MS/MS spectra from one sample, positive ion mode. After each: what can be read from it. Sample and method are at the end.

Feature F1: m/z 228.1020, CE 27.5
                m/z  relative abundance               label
             55.055                1140 C4H7+ loss of C10H7NO2
             67.055                2881 C5H7+ loss of C9H7NO2
             81.071                1830 C6H9+ loss of C8H5NO2
             83.086                 910
             95.086                2871
            109.102                2049
            116.050                1720 C8H6N+ loss of C6H8O2
            175.148                1000
            184.076                9999 C12H10NO+ loss of C2H4O
            228.102                7450         precursor
What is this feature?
Level 4: C14H14NO2+.

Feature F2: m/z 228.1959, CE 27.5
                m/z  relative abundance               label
             55.055                4140 C4H7+ loss of C9H19NO2
             67.055                6347 C5H7+ loss of C8H19NO2
             69.071                2250 C5H9+ loss of C8H17NO2
             81.071                5131 C6H9+ loss of C7H17NO2
             83.086                3010 C6H11+ loss of C7H15NO2
             95.086                9999 C7H11+ loss of C6H15NO2
             97.102                1850 C7H13+ loss of C6H13NO2
            109.102                4829 C8H13+ loss of C5H13NO2
            175.148                3359 C13H19+ loss of 2 H2O + NH3
            193.159                1529 C13H21O+ loss of H2O + NH3
Which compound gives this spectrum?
The ion is C13H26NO2+.

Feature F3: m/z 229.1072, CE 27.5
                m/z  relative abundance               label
             55.055                4008 C4H7+ loss of C7H10O5
             57.034                4008 C3H5O+ loss of C8H12O4
             69.034                9999 C4H5O+ loss of C7H12O4
             71.050                3000 C4H7O+ loss of C7H10O4
             81.034                3820 C5H5O+ loss of C6H12O4
             83.050                2309 C5H7O+ loss of C6H10O4
             85.029                5141 C4H5O2+ loss of C7H12O3
             85.065                3640 C5H9O+ loss of C6H8O4
             97.029                2900 C5H5O2+ loss of C6H12O3
            127.039                3779 C6H7O3+ loss of C5H10O2
Identity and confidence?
The ion is C11H17O5+.

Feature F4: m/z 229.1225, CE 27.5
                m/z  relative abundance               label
             55.055                1579 C4H7+ loss of C11H10O2
             67.055                 560 C5H7+ loss of C10H10O2
             83.050                9999 C5H7O+ loss of C10H10O
            145.065                 690 C10H9O+ loss of C5H8O
            159.081                 470 C11H11O+ loss of C4H6O
            173.060                 890 C11H9O2+ loss of C4H8
            186.104                 580
            187.112                1269 C13H15O+ loss of C2H2O
            211.112                 700 C15H15O+ loss of H2O
            229.122                7997         precursor
Identity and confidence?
The ion is C15H17O2+.

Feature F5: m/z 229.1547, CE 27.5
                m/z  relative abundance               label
             58.066                 630 C3H8N+ loss of C8H13NO3
             60.082                 720 C3H10N+ loss of C8H11NO3
             70.066                3950 C4H8N+ loss of C7H13NO3
             96.081                 180 C6H10N+ loss of C5H11NO3
            114.055                 410 C5H8NO2+ loss of C6H13NO
            114.092                 230 C6H12NO+ loss of C5H9NO2
            119.019                 320
            124.076                 400 C7H10NO+ loss of C4H11NO2
            142.086                3459 C7H12NO2+ loss of C4H9NO
            229.155                9999         precursor
What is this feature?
The ion is C11H21N2O3+. Class: Carboxylic acids and derivatives.
Structure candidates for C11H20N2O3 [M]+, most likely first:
- Tmap, CC(C(=O)N1CCCC1C(=O)[O-])[N+](C)(C)C (0.30)
- other (0.70)

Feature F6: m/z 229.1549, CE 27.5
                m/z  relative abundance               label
             56.966                 810
             58.066                 540 C3H8N+ loss of C8H13NO3
             60.082                 700 C3H10N+ loss of C8H11NO3
             70.066                3669 C4H8N+ loss of C7H13NO3
             98.976                1760
            114.055                 380 C5H8NO2+ loss of C6H13NO
            116.986                 970
            124.076                 380 C7H10NO+ loss of C4H11NO2
            142.086                3220 C7H12NO2+ loss of C4H9NO
            229.155                9999         precursor
Best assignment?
The ion is C11H21N2O3+. Class: Carboxylic acids and derivatives.
Structure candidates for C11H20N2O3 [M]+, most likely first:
- Tmap, CC(C(=O)N1CCCC1C(=O)[O-])[N+](C)(C)C (0.30)
- other (0.70)

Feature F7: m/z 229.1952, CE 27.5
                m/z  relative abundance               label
             67.055                1429 C5H7+ loss of C12H18
            109.102                1400 C8H13+ loss of C9H12
            119.086                1110 C9H11+ loss of C8H14
            159.117                1350 C12H15+ loss of C5H10
            173.132                1379 C13H17+ loss of C4H8
            186.141                4170          C14H18+•
            187.148                1910 C14H19+ loss of C3H6
            199.148                2661 C15H19+ loss of C2H6
            214.172                2469          C16H22+•
            229.195                9999         precursor
What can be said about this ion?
The ion is C17H25+.

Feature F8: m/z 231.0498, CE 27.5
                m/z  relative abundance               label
             53.039                1490 C4H5+ loss of C5H6O7
             69.034                9999 C4H5O+ loss of C5H6O6
             81.034                6010 C5H5O+ loss of C4H6O6
             85.029                3830 C4H5O2+ loss of C5H6O5
             87.008                2400 C3H3O3+ loss of C6H8O4
             97.029                3139 C5H5O2+ loss of C4H6O5
             99.045                1870 C5H7O2+ loss of C4H4O5
            109.029                2469 C6H5O2+ loss of C3H6O5
            127.039                3029 C6H7O3+ loss of C3H4O4
            145.101                 780
Best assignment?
The ion is C9H11O7+.
Structure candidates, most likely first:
- O=C(O)CC(=O)OCC1OC(O)C(O)C(O)C1O as [M+H-2H2O]+ (0.44)
- O=C1CC(=O)OC2C(O)C(O)OC(CO1)C2O as [M+H-H2O]+ (0.05)
- other (0.51)

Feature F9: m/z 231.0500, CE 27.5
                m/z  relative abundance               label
             53.039                 690 C4H5+ loss of C5H6O7
             69.034                9999 C4H5O+ loss of C5H6O6
             71.050                 560 C4H7O+ loss of C5H4O6
             81.034                3850 C5H5O+ loss of C4H6O6
             85.029                3798 C4H5O2+ loss of C5H6O5
             87.008                1330 C3H3O3+ loss of C6H8O4
             97.029                2049 C5H5O2+ loss of C4H6O5
             99.045                1570 C5H7O2+ loss of C4H4O5
            109.029                1220 C6H5O2+ loss of C3H6O5
            127.039                1700 C6H7O3+ loss of C3H4O4
Annotation?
The ion is C9H11O7+.
Structure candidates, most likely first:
- O=C(O)CC(=O)OCC1OC(O)C(O)C(O)C1O as [M+H-2H2O]+ (0.44)
- O=C1CC(=O)OC2C(O)C(O)OC(CO1)C2O as [M+H-H2O]+ (0.05)
- other (0.51)

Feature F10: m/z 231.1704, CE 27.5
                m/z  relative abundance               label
             55.055                1210 C4H7+ loss of C7H16N2O3
             72.082                9999 C4H10N+ loss of C7H13NO3
             86.097                 530 C5H12N+ loss of C6H11NO3
            132.102                 380
Annotation?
C11H23N2O3+; most likely C11H22N2O3 as [M+H]+. No structure assigned.
Structure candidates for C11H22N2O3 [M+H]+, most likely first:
- Valylleucine, CC(C)CC(NC(=O)C(N)C(C)C)C(=O)O (0.08)
- ValylIsoleucine, CCC(C)C(NC(=O)C(N)C(C)C)C(=O)O (0.05)
- other (0.87)

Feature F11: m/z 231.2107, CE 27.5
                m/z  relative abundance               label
             81.071                3479 C6H9+ loss of C11H18
             93.070                2881 C7H9+ loss of C10H18
             95.086                5000 C7H11+ loss of C10H16
            107.086                3420 C8H11+ loss of C9H16
            109.102                2800 C8H13+ loss of C9H14
            121.101                3230 C9H13+ loss of C8H14
            135.117                3039 C10H15+ loss of C7H12
            147.117                2639 C11H15+ loss of C6H12
            161.133                2661 C12H17+ loss of C5H10
            231.211                9999         precursor
Best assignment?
The ion is C17H27+.
Structure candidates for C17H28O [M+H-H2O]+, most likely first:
- OC1(C2CCC3CCCCC3C2)C2CCCCC21 (0.11)
- 8-(cyclohepten-1-yl)spiro[4.5]decan-8-ol, OC1(C2=CCCCCC2)CCC2(CCCC2)CC1 (0.05)
- di(cycloocten-1-yl)methanol, OC(C1=CCCCCCC1)C1=CCCCCCC1 (0.04)
- other (0.80)

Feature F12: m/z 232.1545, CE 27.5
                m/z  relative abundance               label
             60.082                 780 C3H10N+ loss of C8H12O4
             71.050                 200 C4H7O+ loss of C7H15NO3
             85.029                9999 C4H5O2+ loss of C7H17NO2
            173.081                 850 C8H13O4+ loss of C3H9N
            232.154                1889         precursor
Annotation?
CAR 4:0, C11H22NO4, [M]+ (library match). Branching and the place of the chain on the backbone are not determined. Class: acylcarnitine.

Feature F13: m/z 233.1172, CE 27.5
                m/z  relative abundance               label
            128.062                 890
            130.078                2209          C10H10+•
            143.086                3459 C11H11+ loss of C3H6O3
            145.101                5488 C11H13+ loss of C3H4O3
            155.085                1260 C12H11+ loss of C2H6O3
            158.073                7050         C11H10O+•
            173.096                9999 C12H13O+ loss of C2H4O2
            186.067                 900
            201.091                8798 C13H13O2+ loss of CH4O
            233.117                3379         precursor
Annotation?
The ion is C14H17O3+.

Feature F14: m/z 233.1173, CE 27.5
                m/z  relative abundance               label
            105.070                 920 C8H9+ loss of C6H8O3
            117.070                 940 C9H9+ loss of C5H8O3
            130.078                2110          C10H10+•
            143.086                3689 C11H11+ loss of C3H6O3
            145.101                5497 C11H13+ loss of C3H4O3
            155.086                1350 C12H11+ loss of C2H6O3
            158.073                6249         C11H10O+•
            173.096                9999 C12H13O+ loss of C2H4O2
            201.091                9379 C13H13O2+ loss of CH4O
            233.117                3049         precursor
What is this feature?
The ion is C14H17O3+.

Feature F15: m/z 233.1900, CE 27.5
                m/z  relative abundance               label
             67.055                3769 C5H7+ loss of C11H18O
             79.055                6108 C6H7+ loss of C10H18O
             81.071                4079 C6H9+ loss of C10H16O
             91.055                3369 C7H7+ loss of C9H18O
             93.070                7978 C7H9+ loss of C9H16O
            107.086                4751 C8H11+ loss of C8H14O
            121.101                4650 C9H13+ loss of C7H12O
            135.117                4780 C10H15+ loss of C6H10O
            215.180                6679 C16H23+ loss of H2O
            233.190                9999         precursor
What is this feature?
The ion is C16H25O+.

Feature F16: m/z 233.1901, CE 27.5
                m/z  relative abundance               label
             67.055                3940 C5H7+ loss of C11H18O
             79.055                6318 C6H7+ loss of C10H18O
             81.071                4409 C6H9+ loss of C10H16O
             91.055                3940 C7H7+ loss of C9H18O
             93.070                7577 C7H9+ loss of C9H16O
            107.086                4489 C8H11+ loss of C8H14O
            121.101                4231 C9H13+ loss of C7H12O
            135.117                4980 C10H15+ loss of C6H10O
            215.180                6381 C16H23+ loss of H2O
            233.190                9999         precursor
What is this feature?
The ion is C16H25O+.

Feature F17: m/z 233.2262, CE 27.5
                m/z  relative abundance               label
             67.055                9657 C5H7+ loss of C12H22
             79.055                2890 C6H7+ loss of C11H22
             81.071                9999 C6H9+ loss of C11H20
             93.071                3159 C7H9+ loss of C10H20
             95.086                8681 C7H11+ loss of C10H18
            109.102                4140 C8H13+ loss of C9H16
            121.102                2929 C9H13+ loss of C8H16
            123.117                1899 C9H15+ loss of C8H14
            135.117                2790 C10H15+ loss of C7H14
            233.226                9008         precursor
What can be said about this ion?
The ion is C17H29+.
Structure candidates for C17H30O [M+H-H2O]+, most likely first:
- heptadeca-7,9,12-trien-6-ol, CCCCC=CCC=CC=CC(O)CCCCC (0.11)
- C=CCCCCCC(O)C=CC=CCCCCC (in silico) (0.04)
- other (0.85)

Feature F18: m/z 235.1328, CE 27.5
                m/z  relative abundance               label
             55.019                3930 C3H3O+ loss of C11H16O2
             69.071                6137 C5H9+ loss of C9H10O3
             71.050                6362
             79.055                6982 C6H7+ loss of C8H12O3
             91.055                9999 C7H7+ loss of C7H12O3
             95.050                3969 C6H7O+ loss of C8H12O2
            105.070                6381 C8H9+ loss of C6H10O3
            121.065                8119 C8H9O+ loss of C6H10O2
            217.123                4780
            235.133                6337         precursor
Best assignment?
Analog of 2-[(3S)-3-hydroxy-4a,8-dimethyl-2,3,4,5,6,7-hexahydro-1H-naphthalen-2-yl]prop-2-enoic acid (C=C(C(=O)O)C1CC2=C(C)CCCC2(C)CC1O); mass difference -16.0313, -CH4. Likely C14H18O3, observed as [M+H]+. Treat the relationship as a lead only.

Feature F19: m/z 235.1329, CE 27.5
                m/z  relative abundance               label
             55.019                3159 C3H3O+ loss of C11H16O2
             69.071                3000 C5H9+ loss of C9H10O3
             91.055                9389 C7H7+ loss of C7H12O3
            105.070                4528 C8H9+ loss of C6H10O3
            111.081                5668 C7H11O+ loss of C7H8O2
            119.049                3349 C8H7O+ loss of C6H12O2
            119.086                3069 C9H11+ loss of C5H8O3
            147.044                9999 C9H7O2+ loss of C5H12O
            217.123                3420 C14H17O2+ loss of H2O
            235.133                2829         precursor
Identity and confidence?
C14H19O3+; most likely C14H18O3 as [M+H]+. No structure assigned.

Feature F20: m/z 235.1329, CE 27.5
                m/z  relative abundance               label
             79.055                5268 C6H7+ loss of C8H12O3
             81.034                6010 C5H5O+ loss of C9H14O2
             91.055                9999 C7H7+ loss of C7H12O3
            105.070                5707 C8H9+ loss of C6H10O3
            129.070                3059 C10H9+ loss of C4H10O3
            133.065                3889 C9H9O+ loss of C5H10O2
            147.044                4030
            161.060                4379
            217.122                5048 C14H17O2+ loss of H2O
            235.133                4741         precursor
Identity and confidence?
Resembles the [M+H-H2O]+ spectrum of 12,15-dihydroxy-7-methyl-8-oxabicyclo[11.3.0]hexadeca-2,10-dien-9-one (CC1CCCC=CC2CC(O)CC2C(O)C=CC(=O)O1, m/z 263.1642); the precursor differs by -C2H4. Ion formula C14H19O3+. The link is tentative.

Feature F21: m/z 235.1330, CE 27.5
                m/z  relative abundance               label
             69.071                2159 C5H9+ loss of C9H10O3
             79.055                 680 C6H7+ loss of C8H12O3
             91.055                5532 C7H7+ loss of C7H12O3
             97.065                 550 C6H9O+ loss of C8H10O2
            105.070                 560 C8H9+ loss of C6H10O3
            119.050                2881 C8H7O+ loss of C6H12O2
            121.065                 870 C8H9O+ loss of C6H10O2
            147.044                9999 C9H7O2+ loss of C5H12O
            217.123                1899 C14H17O2+ loss of H2O
            217.157                 470
Best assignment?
C14H19O3+; most likely C14H18O3 as [M+H]+. No structure assigned.

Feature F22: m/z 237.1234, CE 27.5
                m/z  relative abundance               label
             94.066                 550 C6H8N+ loss of C6H9NO3
            103.055                 570 C8H7+ loss of C4H10N2O3
            120.081                9999 C8H10N+ loss of C4H7NO3
            136.076                 930 C8H10NO+ loss of C4H7NO2
            146.060                4240 C9H8NO+ loss of C3H9NO2
            148.040                 590 C8H6NO2+ loss of C4H11NO
            166.086                5478 C9H12NO2+ loss of C3H5NO
            174.055                 840 C10H8NO2+ loss of C2H9NO
            192.065                 530 C10H10NO3+ loss of C2H7N
            237.124                 660         precursor
What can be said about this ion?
C12H17N2O3+; most likely C12H16N2O3 as [M+H]+. No structure assigned. Class: Carboxylic acids and derivatives.
Structure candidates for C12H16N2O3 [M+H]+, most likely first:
- Ala-phe, CC(N)C(=O)NC(Cc1ccccc1)C(=O)O (0.28)
- other (0.72)

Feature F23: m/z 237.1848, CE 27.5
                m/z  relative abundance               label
             71.050                5952 C4H7O+ loss of C11H18O
             81.071                9999 C6H9+ loss of C9H16O2
             93.070                6030 C7H9+ loss of C8H16O2
             95.086                4240 C7H11+ loss of C8H14O2
            105.070                7211 C8H9+ loss of C7H16O2
            107.086                5297 C8H11+ loss of C7H14O2
            133.101                8520 C10H13+ loss of C5H12O2
            151.112                8178 C10H15O+ loss of C5H10O
            219.175                4431 C15H23O+ loss of H2O
            237.185                6528         precursor
Identity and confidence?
The ion is C15H25O2+.

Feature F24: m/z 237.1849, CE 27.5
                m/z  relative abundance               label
             71.050                4289 C4H7O+ loss of C11H18O
             81.071                7651 C6H9+ loss of C9H16O2
             93.071                6679 C7H9+ loss of C8H16O2
             95.086                3579 C7H11+ loss of C8H14O2
            105.070                6811 C8H9+ loss of C7H16O2
            107.086                4030 C8H11+ loss of C7H14O2
            133.101                9018 C10H13+ loss of C5H12O2
            151.112                9999 C10H15O+ loss of C5H10O
            219.174                6059 C15H23O+ loss of H2O
            237.185                7338         precursor
What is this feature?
The ion is C15H25O2+.

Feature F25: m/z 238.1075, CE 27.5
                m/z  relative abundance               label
            103.055                 810 C8H7+ loss of C4H9NO4
            105.070                1490 C8H9+ loss of C4H7NO4
            118.066                 900 C8H8N+ loss of C4H8O4
            119.073                1340           C8H9N+•
            120.081                1560 C8H10N+ phenylalanine immonium
            121.085                 850
            129.070                 700
            146.097                9799 C10H12N+ loss of C2H4O4
            192.102                9999 C11H14NO2+ loss of CH2O2
            238.107                 660         precursor
Identity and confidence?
C12H15NO4, [M+H]+, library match (level 2). SMILES CC(NC(Cc1ccccc1)C(=O)O)C(=O)O.

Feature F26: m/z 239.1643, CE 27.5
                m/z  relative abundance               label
             67.055                2859 C5H7+ loss of C9H16O3
             68.998                5961 C3HO2+ loss of C11H22O
             71.050                3159 C4H7O+ loss of C10H16O2
             95.086                3879 C7H11+ loss of C7H12O3
             97.065                2871 C6H9O+ loss of C8H14O2
            111.044                9999 C6H7O2+ loss of C8H16O
            111.081                2939 C7H11O+ loss of C7H12O2
            137.096                2971 C9H13O+ loss of C5H10O2
            155.107                3659 C9H15O2+ loss of C5H8O
            239.163                4231         precursor
Identity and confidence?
The ion is C14H23O3+.

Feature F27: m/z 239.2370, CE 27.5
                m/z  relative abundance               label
             55.055                2610 C4H7+ loss of C12H24O
             57.071                9999 C4H9+ loss of C12H22O
             67.055                5620 C5H7+ loss of C11H24O
             69.071                2580 C5H9+ loss of C11H22O
             71.086                6171 C5H11+ loss of C11H20O
             81.071                5771 C6H9+ loss of C10H22O
             83.086                2929 C6H11+ loss of C10H20O
             85.102                3100 C6H13+ loss of C10H18O
             95.086                7358 C7H11+ loss of C9H20O
            109.102                2949 C8H13+ loss of C8H18O
Annotation?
The ion is C16H31O+. Class: Fatty Acyls.

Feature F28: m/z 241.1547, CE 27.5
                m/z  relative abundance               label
             58.066                1899 C3H8N+ loss of C9H13NO3
             70.066                 320 C4H8N+ loss of C8H13NO3
             84.081                1050 C5H10N+ loss of C7H11NO3
             98.097                 190 C6H12N+ loss of C6H9NO3
            104.107                  90 C5H14NO+ loss of C7H7NO2
            128.107                 380 C7H14NO+ loss of C5H7NO2
            144.102                 170 C7H14NO2+ loss of C5H7NO
            168.102                 120 C9H14NO2+ loss of C3H7NO
            196.097                 560 C10H14NO3+ loss of C2H7N
            241.155                9999         precursor
Best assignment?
The ion is C12H21N2O3+. Class: Carboxylic acids and derivatives.
Structure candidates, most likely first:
- N,N-dimethyl-prolyl-proline, C[N+]1(C)CCCC1C(=O)N1CCCC1C(=O)O as [M]+ (0.30)
- CN(C)CCC=CC(=O)N1CCCC1C(=O)O as [M+H]+ (in silico) (0.03)
- other (0.67)

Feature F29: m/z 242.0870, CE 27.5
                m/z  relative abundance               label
             58.066                7114
             60.045                9359
             83.061                2780
             84.081                3368
            115.039                3743 C5H7O3+ loss of C2H9NO5
            129.018                3955 C5H5O4+ loss of C2H11NO4
            143.034                2567 C6H7O4+ loss of CH9NO4
            157.013                4650 C6H5O5+ loss of CH11NO3
            161.044                2780 C6H9O5+ loss of CH7NO3
            189.039                9999 C7H9O6+ loss of 2 H2O + NH3
Which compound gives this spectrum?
The ion is C7H16NO8+.

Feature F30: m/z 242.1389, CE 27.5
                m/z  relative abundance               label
             60.045                4050 C2H6NO+ loss of C10H14O3
            103.055                2800 C8H7+ loss of C4H13NO4
            129.070                5771 C10H9+ loss of C2H11NO4
            131.049                4069 C9H7O+ loss of C3H13NO3
            137.060                9999 C8H9O2+ loss of C4H11NO2
            157.065                6201 C11H9O+ loss of CH11NO3
            163.075                6210 C10H11O2+ loss of C2H9NO2
            177.091                1850 C11H13O2+ loss of CH7NO2
            189.091                9789 C12H13O2+ loss of 2 H2O + NH3
            242.138                1830         precursor
Which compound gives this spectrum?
C12H20NO4+; most likely C12H19NO4 as [M+H]+. No structure assigned.

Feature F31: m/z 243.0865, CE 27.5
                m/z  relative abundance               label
             91.055                1710 C7H7+ loss of C4H8O6
            123.044                1579 C7H7O2+ loss of C4H8O4
            137.060                2209 C8H9O2+ loss of C3H6O4
            140.047                9999          C7H8O3+•
            155.070                7079 C8H11O3+ loss of C3H4O3
            165.055                1800 C9H9O3+ loss of C2H6O3
            181.050                6869 C9H9O4+ loss of C2H6O2
            193.050                2300 C10H9O4+ loss of CH6O2
            207.065                2519 C11H11O4+ loss of 2 H2O
            225.075                1600
What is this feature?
C11H15O6+ fits the precursor and fragments; [M+H]+ of C11H14O6. Structure not assigned.

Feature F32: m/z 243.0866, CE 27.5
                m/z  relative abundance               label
             95.050                2259 C6H7O+ loss of C5H8O5
            109.065                2900 C7H9O+ loss of C4H6O5
            137.060                2820 C8H9O2+ loss of C3H6O4
            140.047                9999          C7H8O3+•
            155.070                7778 C8H11O3+ loss of C3H4O3
            181.050                8427 C9H9O4+ loss of C2H6O2
            193.050                2309 C10H9O4+ loss of CH6O2
            197.081                1910 C10H13O4+ loss of CH2O2
            207.065                4431 C11H11O4+ loss of 2 H2O
            225.076                2170 C11H13O5+ loss of H2O
Annotation?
C11H15O6+; most likely C11H14O6 as [M+H]+. No structure assigned. Class: Organooxygen compounds.
Structure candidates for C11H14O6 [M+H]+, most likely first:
- 2,3-dihydroxy-1-(4-hydroxy-3,5-dimethoxyphenyl)propan-1-one, COc1cc(C(=O)C(O)CO)cc(OC)c1O (0.48)
- methyl 2-hydroxy-2-(4-hydroxy-3,5-dimethoxyphenyl)acetate, COC(=O)C(O)c1cc(OC)c(O)c(OC)c1 (0.04)
- other (0.48)

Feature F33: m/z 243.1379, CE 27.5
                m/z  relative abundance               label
             69.034                1780 C4H5O+ loss of C12H14O
             91.055                2159 C7H7+ loss of C9H12O2
            129.070                1780 C10H9+ loss of C6H10O2
            145.065                2409 C10H9O+ loss of C6H10O
            155.086                2290 C12H11+ loss of C4H8O2
            159.080                1600 C11H11O+ loss of C5H8O
            183.081                2490 C13H11O+ loss of C3H8O
            199.112                1600 C14H15O+ loss of C2H4O
            225.127                2300 C16H17O+ loss of H2O
            243.138                9999         precursor
What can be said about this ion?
The ion is C16H19O2+.

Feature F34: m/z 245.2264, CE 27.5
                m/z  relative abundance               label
             81.071                4470 C6H9+ loss of C12H20
             93.070                3029 C7H9+ loss of C11H20
             95.086                5361 C7H11+ loss of C11H18
            107.086                4440 C8H11+ loss of C10H18
            109.102                3459 C8H13+ loss of C10H16
            121.101                3899 C9H13+ loss of C9H16
            123.117                2409 C9H15+ loss of C9H14
            135.117                3069 C10H15+ loss of C8H14
            149.133                3220 C11H17+ loss of C7H12
            245.227                9999         precursor
Annotation?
The ion is C18H29+.

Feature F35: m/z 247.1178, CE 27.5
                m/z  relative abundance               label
             56.966                2209
             61.029                1310 C2H5O2+ loss of C9H14O4
             69.034                4599 C4H5O+ loss of C7H14O5
             81.034                1739 C5H5O+ loss of C6H14O5
             85.029                9999 C4H5O2+ loss of C7H14O4
             85.065                6201 C5H9O+ loss of C6H10O5
             97.029                2549 C5H5O2+ loss of C6H14O4
             98.976                1780
            127.039                2561 C6H7O3+ loss of C5H12O3
            145.050                2159 C6H9O4+ loss of C5H10O2
What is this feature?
The ion is C11H19O6+.

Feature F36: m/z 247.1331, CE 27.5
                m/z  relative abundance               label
             69.034                3840 C4H5O+ loss of C11H14O2
             91.055                3330 C7H7+ loss of C8H12O3
             95.050                4729 C6H7O+ loss of C9H12O2
            105.070                8041 C8H9+ loss of C7H10O3
            119.086                4970 C9H11+ loss of C6H8O3
            123.081                4199 C8H11O+ loss of C7H8O2
            131.086                4409 C10H11+ loss of C5H8O3
            199.112                3510 C14H15O+ loss of CH4O2
            229.122                3569 C15H17O2+ loss of H2O
            247.133                9999         precursor
What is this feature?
Precursor ion composition C15H19O3+; no structure assigned.

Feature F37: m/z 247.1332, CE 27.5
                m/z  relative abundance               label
             55.055                6928 C4H7+ loss of C11H12O3
             83.050                9999 C5H7O+ loss of C10H12O2
             91.055                1330 C7H7+ loss of C8H12O3
             93.071                 370
            104.993                 930
            114.056                 290
            119.086                1830 C9H11+ loss of C6H8O3
            132.058                 530
            147.081                4709 C10H11O+ loss of C5H8O2
            247.132                 580         precursor
What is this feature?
The ion is C15H19O3+.
Structure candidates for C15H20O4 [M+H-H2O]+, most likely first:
- CC=C(C)C(=O)OCC(C)(O)c1ccc(C)cc1O (0.10)
- other (0.90)

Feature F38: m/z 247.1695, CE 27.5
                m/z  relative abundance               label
             55.055                2680 C4H7+ loss of C12H16O2
             67.055                1860 C5H7+ loss of C11H16O2
             79.055                2430 C6H7+ loss of C10H16O2
             81.071                3379 C6H9+ loss of C10H14O2
             91.055                2340 C7H7+ loss of C9H16O2
             93.070                2159 C7H9+ loss of C9H14O2
            117.070                2939 C9H9+ loss of C7H14O2
            145.065                3449 C10H9O+ loss of C6H14O
            159.081                5351 C11H11O+ loss of C5H12O
            247.169                9999         precursor
Annotation?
The ion is C16H23O2+.

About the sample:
Study organism: Platycodon grandiflorus
Mass spectrometer: Q Exactive
Title: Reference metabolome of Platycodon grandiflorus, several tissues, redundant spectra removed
